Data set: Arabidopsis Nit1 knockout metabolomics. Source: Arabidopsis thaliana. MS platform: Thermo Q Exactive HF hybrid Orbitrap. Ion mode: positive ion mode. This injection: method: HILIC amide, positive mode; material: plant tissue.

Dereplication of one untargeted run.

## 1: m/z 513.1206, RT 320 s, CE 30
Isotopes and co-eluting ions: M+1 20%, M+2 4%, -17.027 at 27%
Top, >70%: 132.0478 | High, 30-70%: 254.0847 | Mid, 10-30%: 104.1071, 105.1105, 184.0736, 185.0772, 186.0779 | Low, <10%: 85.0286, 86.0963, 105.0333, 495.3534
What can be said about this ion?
Ion C18H29N2O11S2+, likely [M+NH4]+ of C18H25NO11S2; structure open.
Annotated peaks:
  m/z 86.0963 C5H12N+
  m/z 104.1071 C5H14NO+
  m/z 105.0333 C7H5O+
  m/z 132.0478 C5H10NOS+
  m/z 184.0736 C9H12O4+•
  m/z 185.0772 C4H13N2O6+
  m/z 254.0847 C12H16NO3S+
Chance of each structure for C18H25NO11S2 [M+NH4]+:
  0.09 O=C(OCCCCC(=NOS(=O)(=O)O)SC1OC(CO)C(O)C(O)C1O)c1ccccc1
  0.04 2-Benzoyloxy-1-ethylethyl glucosinolate, CCC(COC(=O)c1ccccc1)C(=NOS(=O)(=O)O)SC1OC(CO)C(O)C(O)C1O
  0.87 none of these

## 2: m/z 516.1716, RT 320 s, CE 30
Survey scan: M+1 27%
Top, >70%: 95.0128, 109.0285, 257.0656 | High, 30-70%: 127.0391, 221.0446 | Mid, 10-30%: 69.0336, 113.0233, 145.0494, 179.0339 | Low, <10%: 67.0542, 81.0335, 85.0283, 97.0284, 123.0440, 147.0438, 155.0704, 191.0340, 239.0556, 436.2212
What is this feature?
Ion C22H30NO13+, likely [M+NH4]+ of C22H26O13; structure open. Class: Organooxygen compounds.
Annotated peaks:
  m/z 69.0336 C4H5O+
  m/z 95.0128 C5H3O2+
  m/z 109.0285 C6H5O2+
  m/z 113.0233 C5H5O3+
  m/z 123.0440 C7H7O2+
  m/z 127.0391 C6H7O3+
  m/z 145.0494 C6H9O4+
  m/z 155.0704 C8H11O3+
  m/z 179.0339 C9H7O4+
  m/z 191.0340 C10H7O4+
  m/z 221.0446 C11H9O5+
  m/z 239.0556 C11H11O6+
  m/z 257.0656 C11H13O7+

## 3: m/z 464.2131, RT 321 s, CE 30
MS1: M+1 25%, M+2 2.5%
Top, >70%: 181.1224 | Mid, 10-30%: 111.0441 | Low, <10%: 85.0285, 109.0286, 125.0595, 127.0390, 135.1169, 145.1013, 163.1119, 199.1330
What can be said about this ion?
Ion C20H34NO11+, likely [M+NH4]+ of C20H30O11; structure open.
Annotated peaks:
  m/z 111.0441 C6H7O2+
  m/z 163.1119 C11H15O+
  m/z 181.1224 C11H17O2+
  m/z 199.1330 C11H19O3+

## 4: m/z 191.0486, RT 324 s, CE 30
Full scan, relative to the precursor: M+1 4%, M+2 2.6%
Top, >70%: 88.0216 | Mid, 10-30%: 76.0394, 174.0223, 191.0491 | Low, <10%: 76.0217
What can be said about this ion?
Ion C6H11N2O3S+, likely [M+H]+ of C6H10N2O3S; structure open.
Annotated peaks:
  m/z 76.0217 C2H6NS+
  m/z 76.0394 C2H6NO2+
  m/z 88.0216 C3H6NS+
  m/z 174.0223 C6H8NO3S+
  m/z 191.0491 C6H11N2O3S+ (precursor)
Chance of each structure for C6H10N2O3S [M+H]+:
  0.19 2-[[(4R)-1,3-thiazolidine-4-carbonyl]amino]acetic acid, O=C(O)CNC(=O)C1CSCN1 (in silico)
  0.81 none of these

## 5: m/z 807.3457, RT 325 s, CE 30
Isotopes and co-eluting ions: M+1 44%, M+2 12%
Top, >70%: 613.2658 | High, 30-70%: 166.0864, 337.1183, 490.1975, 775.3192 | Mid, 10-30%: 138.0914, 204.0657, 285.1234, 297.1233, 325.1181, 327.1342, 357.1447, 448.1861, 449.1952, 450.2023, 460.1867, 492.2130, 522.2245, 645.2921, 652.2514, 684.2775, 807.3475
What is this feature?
Ion C41H51N4O13+, likely [M+H]+ of C41H50N4O13; structure open.
Annotated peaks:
  m/z 138.0914 C8H12NO+
  m/z 166.0864 C9H12NO2+
  m/z 204.0657 C11H10NO3+
  m/z 285.1234 C16H17N2O3+
  m/z 297.1233 C17H17N2O3+
  m/z 325.1181 C18H17N2O4+
  m/z 327.1342 C18H19N2O4+
  m/z 337.1183 C19H17N2O4+
  m/z 357.1447 C19H21N2O5+
  m/z 448.1861 C25H26N3O5+
  m/z 450.2023 C25H28N3O5+
  m/z 460.1867 C26H26N3O5+
  m/z 490.1975 C27H28N3O6+
  m/z 492.2130 C27H30N3O6+
  m/z 522.2245 C28H32N3O7+
  m/z 645.2921 C35H41N4O8+
  m/z 652.2514 C33H38N3O11+
  m/z 684.2775 C34H42N3O12+
  m/z 775.3192 C40H47N4O12+
  m/z 807.3475 C41H51N4O13+ (precursor)
Chance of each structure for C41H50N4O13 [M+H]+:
  0.48 C=CC1=C(C)C(Cc2[nH]c(C3c4[nH]c(Cc5[nH]c(C=O)c(C)c5CCOC5OC(CO)C(O)C(O)C5O)c(C)c4C(=O)C3C(=O)OC)c(CCC(=O)O)c2C)NC1=O
  0.52 none of these

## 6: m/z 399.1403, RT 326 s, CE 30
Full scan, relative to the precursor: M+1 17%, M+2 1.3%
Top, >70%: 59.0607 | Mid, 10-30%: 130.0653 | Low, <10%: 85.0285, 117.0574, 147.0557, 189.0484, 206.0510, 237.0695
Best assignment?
Ion formula C17H23N2O9+; adduct and structure open. This ion alone may not settle the call.
Annotated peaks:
  m/z 59.0607 C2H7N2+
  m/z 130.0653 C9H8N+

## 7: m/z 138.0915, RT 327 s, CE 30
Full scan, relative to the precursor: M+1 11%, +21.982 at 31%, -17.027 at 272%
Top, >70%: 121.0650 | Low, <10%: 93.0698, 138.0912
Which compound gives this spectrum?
Ion formula C8H12NO+; adduct and structure open.
Annotated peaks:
  m/z 93.0698 C7H9+
  m/z 121.0650 C8H9O+
  m/z 138.0912 C8H12NO+ (precursor)

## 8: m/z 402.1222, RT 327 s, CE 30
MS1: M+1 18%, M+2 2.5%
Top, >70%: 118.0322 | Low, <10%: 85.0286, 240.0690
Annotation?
Ion formula C17H24NO8S+; adduct and structure open.
Annotated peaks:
  m/z 85.0286 C4H5O2+
  m/z 118.0322 C4H8NOS+

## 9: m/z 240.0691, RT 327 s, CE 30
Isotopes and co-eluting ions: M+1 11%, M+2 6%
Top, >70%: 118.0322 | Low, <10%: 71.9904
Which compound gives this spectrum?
Ion C11H14NO3S+, likely [M+H]+ of C11H13NO3S; structure open.
Annotated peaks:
  m/z 71.9904 C2H2NS+
  m/z 118.0322 C4H8NOS+

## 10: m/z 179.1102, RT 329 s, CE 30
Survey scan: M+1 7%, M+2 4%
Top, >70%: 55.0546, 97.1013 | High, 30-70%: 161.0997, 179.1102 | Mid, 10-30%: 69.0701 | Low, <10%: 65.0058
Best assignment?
Ion formula C8H19O2S+; adduct and structure open.
Annotated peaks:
  m/z 55.0546 C4H7+
  m/z 65.0058 CH5OS+
  m/z 69.0701 C5H9+
  m/z 97.1013 C7H13+
  m/z 161.0997 C8H17OS+
  m/z 179.1102 C8H19O2S+ (precursor)

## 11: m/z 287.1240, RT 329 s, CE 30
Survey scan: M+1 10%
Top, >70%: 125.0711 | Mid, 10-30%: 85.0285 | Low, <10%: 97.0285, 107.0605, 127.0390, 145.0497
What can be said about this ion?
Ion C12H19N2O6+, likely [M+H]+ of C12H18N2O6; structure open.
Annotated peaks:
  m/z 85.0285 C4H5O2+
  m/z 107.0605 C6H7N2+
  m/z 125.0711 C6H9N2O+
  m/z 145.0497 C6H9O4+

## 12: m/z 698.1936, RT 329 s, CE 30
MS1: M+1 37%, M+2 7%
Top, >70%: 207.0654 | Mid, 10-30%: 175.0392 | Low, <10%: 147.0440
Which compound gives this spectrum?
Ion formula C30H36NO18+; adduct and structure open.
Annotated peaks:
  m/z 175.0392 C10H7O3+
  m/z 207.0654 C11H11O4+

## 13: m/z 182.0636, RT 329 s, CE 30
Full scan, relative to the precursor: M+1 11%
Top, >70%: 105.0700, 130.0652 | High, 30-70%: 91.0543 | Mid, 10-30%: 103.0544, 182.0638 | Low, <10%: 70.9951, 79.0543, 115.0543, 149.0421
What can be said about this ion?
Ion C9H12NOS+, likely [M+H]+ of C9H11NOS; structure open.
Annotated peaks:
  m/z 91.0543 C7H7+
  m/z 103.0544 C8H7+
  m/z 105.0700 C8H9+
  m/z 115.0543 C9H7+
  m/z 130.0652 C9H8N+
  m/z 182.0638 C9H12NOS+ (precursor)
Chance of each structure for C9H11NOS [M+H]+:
  0.49 N-hydroxy-3-phenylpropanethioamide, ONC(=S)CCc1ccccc1
  0.51 none of these

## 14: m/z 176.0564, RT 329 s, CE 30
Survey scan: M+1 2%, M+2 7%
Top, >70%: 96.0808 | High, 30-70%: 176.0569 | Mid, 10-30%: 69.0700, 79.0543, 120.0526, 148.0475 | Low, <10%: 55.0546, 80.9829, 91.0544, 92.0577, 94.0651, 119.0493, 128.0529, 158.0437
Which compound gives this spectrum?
Ion C7H14NS2+, likely [M+H]+ of C7H13NS2; structure open.
Annotated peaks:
  m/z 55.0546 C4H7+
  m/z 69.0700 C5H9+
  m/z 79.0543 C6H7+
  m/z 80.9829 CH5S2+
  m/z 96.0808 C6H10N+
  m/z 176.0569 C7H14NS2+ (precursor)
Chance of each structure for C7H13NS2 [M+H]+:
  0.16 CSSCCCCCC#N (in silico)
  0.84 none of these

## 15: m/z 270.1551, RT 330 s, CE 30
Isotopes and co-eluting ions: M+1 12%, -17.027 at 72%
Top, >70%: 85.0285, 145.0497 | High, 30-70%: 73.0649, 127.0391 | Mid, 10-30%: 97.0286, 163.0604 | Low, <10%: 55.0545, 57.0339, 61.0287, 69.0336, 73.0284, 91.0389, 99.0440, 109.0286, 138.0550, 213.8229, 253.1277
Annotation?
Ion C10H24NO7+, likely [M+NH4]+ of C10H20O7; structure open.
Annotated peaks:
  m/z 61.0287 C2H5O2+
  m/z 69.0336 C4H5O+
  m/z 73.0649 C4H9O+
  m/z 85.0285 C4H5O2+
  m/z 91.0389 C3H7O3+
  m/z 97.0286 C5H5O2+
  m/z 109.0286 C6H5O2+
  m/z 127.0391 C6H7O3+
  m/z 145.0497 C6H9O4+
  m/z 253.1277 C10H21O7+
Chance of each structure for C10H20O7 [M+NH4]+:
  0.08 2,3-Butanediol glucoside, CC(O)C(C)OC1OC(CO)C(O)C(O)C1O
  0.05 2-(3-hydroxybutoxy)-6-(hydroxymethyl)oxane-3,4,5-triol, CC(O)CCOC1OC(CO)C(O)C(O)C1O
  0.87 none of these

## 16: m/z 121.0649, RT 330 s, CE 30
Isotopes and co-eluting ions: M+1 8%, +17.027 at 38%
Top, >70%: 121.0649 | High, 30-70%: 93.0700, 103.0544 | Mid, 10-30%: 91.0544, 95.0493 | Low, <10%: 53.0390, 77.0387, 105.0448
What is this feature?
Ion formula C8H9O+; adduct and structure open.
Annotated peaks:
  m/z 53.0390 C4H5+
  m/z 77.0387 C6H5+
  m/z 91.0544 C7H7+
  m/z 93.0700 C7H9+
  m/z 95.0493 C6H7O+
  m/z 103.0544 C8H7+
  m/z 121.0649 C8H9O+ (precursor)

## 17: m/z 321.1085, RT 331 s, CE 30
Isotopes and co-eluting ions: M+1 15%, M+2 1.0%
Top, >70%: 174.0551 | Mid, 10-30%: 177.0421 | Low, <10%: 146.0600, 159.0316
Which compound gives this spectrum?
Ion C15H17N2O6+, likely [M+H]+ of C15H16N2O6; structure open. Class: Carboxylic acids and derivatives.
Annotated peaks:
  m/z 174.0551 C10H8NO2+
  m/z 177.0421 C9H7NO3+•
Chance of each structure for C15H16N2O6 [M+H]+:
  0.20 COn1cc(C(=O)NC(CCC(=O)O)C(=O)O)c2ccccc21 (in silico)
  0.03 COc1cccc2[nH]cc(C(=O)NC(CCC(=O)O)C(=O)O)c12 (in silico)
  0.77 none of these

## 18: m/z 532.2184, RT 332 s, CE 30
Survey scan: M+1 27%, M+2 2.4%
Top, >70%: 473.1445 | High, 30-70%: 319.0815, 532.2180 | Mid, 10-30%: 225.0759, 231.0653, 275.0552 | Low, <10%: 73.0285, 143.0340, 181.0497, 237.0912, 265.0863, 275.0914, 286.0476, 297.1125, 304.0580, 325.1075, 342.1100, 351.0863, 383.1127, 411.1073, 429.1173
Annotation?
Tentative composition C27H34NO10+.
Annotated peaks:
  m/z 73.0285 C3H5O2+
  m/z 143.0340 C6H7O4+
  m/z 181.0497 C9H9O4+
  m/z 225.0759 C11H13O5+
  m/z 231.0653 C13H11O4+
  m/z 275.0552 C14H11O6+
  m/z 275.0914 C15H15O5+
  m/z 319.0815 C16H15O7+
  m/z 325.1075 C19H17O5+
  m/z 383.1127 C21H19O7+
  m/z 429.1173 C22H21O9+
  m/z 473.1445 C24H25O10+
  m/z 532.2180 C27H34NO10+ (precursor)

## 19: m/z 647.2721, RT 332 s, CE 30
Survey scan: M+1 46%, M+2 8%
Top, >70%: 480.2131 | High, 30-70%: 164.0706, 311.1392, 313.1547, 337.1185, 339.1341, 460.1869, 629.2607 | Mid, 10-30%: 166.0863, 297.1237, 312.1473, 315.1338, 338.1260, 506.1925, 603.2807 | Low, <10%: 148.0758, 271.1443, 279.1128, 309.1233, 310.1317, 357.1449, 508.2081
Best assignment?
Ion C34H39N4O9+, likely [M+H]+ of C34H38N4O9; structure open.
Annotated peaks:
  m/z 148.0758 C9H10NO+
  m/z 164.0706 C9H10NO2+
  m/z 166.0863 C9H12NO2+
  m/z 271.1443 C16H19N2O2+
  m/z 279.1128 C17H15N2O2+
  m/z 297.1237 C17H17N2O3+
  m/z 309.1233 C18H17N2O3+
  m/z 311.1392 C18H19N2O3+
  m/z 312.1473 C18H20N2O3+•
  m/z 313.1547 C18H21N2O3+
  m/z 315.1338 C17H19N2O4+
  m/z 337.1185 C19H17N2O4+
  m/z 338.1260 C19H18N2O4+•
  m/z 339.1341 C19H19N2O4+
  m/z 357.1449 C19H21N2O5+
  m/z 460.1869 C26H26N3O5+
  m/z 480.2131 C26H30N3O6+
  m/z 506.1925 C27H28N3O7+
  m/z 508.2081 C27H30N3O7+
  m/z 603.2807 C33H39N4O7+
  m/z 629.2607 C34H37N4O8+

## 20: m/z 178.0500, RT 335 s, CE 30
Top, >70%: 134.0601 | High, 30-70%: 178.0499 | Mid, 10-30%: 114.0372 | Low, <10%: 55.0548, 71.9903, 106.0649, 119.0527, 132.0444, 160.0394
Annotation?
Ion C9H8NO3+, likely [M+H]+ of C9H7NO3; structure open.
Annotated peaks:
  m/z 132.0444 C8H6NO+
  m/z 134.0601 C8H8NO+
  m/z 160.0394 C9H6NO2+
  m/z 178.0499 C9H8NO3+ (precursor)

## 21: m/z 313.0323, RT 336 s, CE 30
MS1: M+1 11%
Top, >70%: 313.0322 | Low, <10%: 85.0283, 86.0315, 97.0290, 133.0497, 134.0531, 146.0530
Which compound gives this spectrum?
Ion C11H14KO8+, likely [M+K]+ of C11H14O8; structure open. This ion alone may not settle the call.
Annotated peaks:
  m/z 85.0283 C4H5O2+
  m/z 97.0290 C5H5O2+
  m/z 133.0497 C5H9O4+
  m/z 313.0322 C11H14KO8+ (precursor)

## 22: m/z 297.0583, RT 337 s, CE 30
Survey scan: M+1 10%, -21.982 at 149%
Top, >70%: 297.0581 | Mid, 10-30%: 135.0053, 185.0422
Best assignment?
Ion C11H14NaO8+, likely [M+Na]+ of C11H14O8; structure open.
Annotated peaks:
  m/z 135.0053 C5H4NaO3+
  m/z 185.0422 C6H10NaO5+
  m/z 297.0581 C11H14NaO8+ (precursor)
Chance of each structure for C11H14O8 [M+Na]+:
  0.49 Erigeroside, O=c1ccocc1OC1OC(CO)C(O)C(O)C1O
  0.51 none of these

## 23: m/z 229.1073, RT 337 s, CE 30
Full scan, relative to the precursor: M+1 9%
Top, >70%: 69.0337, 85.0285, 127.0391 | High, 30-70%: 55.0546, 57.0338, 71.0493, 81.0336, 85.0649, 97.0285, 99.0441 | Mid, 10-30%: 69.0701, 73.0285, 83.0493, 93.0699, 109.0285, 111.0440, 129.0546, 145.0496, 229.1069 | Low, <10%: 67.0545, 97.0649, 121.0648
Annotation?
Ion formula C11H17O5+; adduct and structure open.
Annotated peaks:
  m/z 55.0546 C4H7+
  m/z 57.0338 C3H5O+
  m/z 67.0545 C5H7+
  m/z 69.0337 C4H5O+
  m/z 69.0701 C5H9+
  m/z 71.0493 C4H7O+
  m/z 73.0285 C3H5O2+
  m/z 81.0336 C5H5O+
  m/z 83.0493 C5H7O+
  m/z 85.0285 C4H5O2+
  m/z 85.0649 C5H9O+
  m/z 93.0699 C7H9+
  m/z 97.0285 C5H5O2+
  m/z 97.0649 C6H9O+
  m/z 99.0441 C5H7O2+
  m/z 109.0285 C6H5O2+
  m/z 111.0440 C6H7O2+
  m/z 121.0648 C8H9O+
  m/z 127.0391 C6H7O3+
  m/z 129.0546 C6H9O3+
  m/z 145.0496 C6H9O4+
  m/z 229.1069 C11H17O5+ (precursor)

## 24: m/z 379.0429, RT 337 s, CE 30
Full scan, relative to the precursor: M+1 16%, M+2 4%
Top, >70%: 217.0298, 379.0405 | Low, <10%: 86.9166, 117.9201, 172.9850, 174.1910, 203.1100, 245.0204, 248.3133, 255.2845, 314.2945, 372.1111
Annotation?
No annotation.

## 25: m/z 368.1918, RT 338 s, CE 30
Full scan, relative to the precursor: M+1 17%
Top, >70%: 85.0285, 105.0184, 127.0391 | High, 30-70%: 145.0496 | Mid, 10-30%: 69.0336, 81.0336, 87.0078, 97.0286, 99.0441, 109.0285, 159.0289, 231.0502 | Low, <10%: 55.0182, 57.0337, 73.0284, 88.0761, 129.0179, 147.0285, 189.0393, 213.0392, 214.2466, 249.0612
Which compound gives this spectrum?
Ion C15H30NO9+, likely [M+NH4]+ of C15H26O9; structure open.
Annotated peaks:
  m/z 69.0336 C4H5O+
  m/z 73.0284 C3H5O2+
  m/z 81.0336 C5H5O+
  m/z 85.0285 C4H5O2+
  m/z 87.0078 C3H3O3+
  m/z 97.0286 C5H5O2+
  m/z 99.0441 C5H7O2+
  m/z 105.0184 C3H5O4+
  m/z 109.0285 C6H5O2+
  m/z 127.0391 C6H7O3+
  m/z 145.0496 C6H9O4+
  m/z 159.0289 C6H7O5+
  m/z 189.0393 C7H9O6+
Chance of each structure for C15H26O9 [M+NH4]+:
  0.18 CCCCCCOC1OC(COC(=O)CC(=O)O)C(O)C(O)C1O (in silico)
  0.82 none of these
